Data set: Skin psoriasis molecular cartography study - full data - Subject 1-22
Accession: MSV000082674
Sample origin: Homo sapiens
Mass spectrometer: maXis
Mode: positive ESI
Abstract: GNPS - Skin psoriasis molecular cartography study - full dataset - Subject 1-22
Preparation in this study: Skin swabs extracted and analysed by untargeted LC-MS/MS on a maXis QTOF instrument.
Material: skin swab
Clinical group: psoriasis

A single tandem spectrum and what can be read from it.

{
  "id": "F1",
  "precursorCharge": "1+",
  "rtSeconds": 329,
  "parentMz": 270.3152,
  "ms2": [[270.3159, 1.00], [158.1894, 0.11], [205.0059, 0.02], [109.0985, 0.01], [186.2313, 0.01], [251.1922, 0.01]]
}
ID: The ion is C18H40N+.
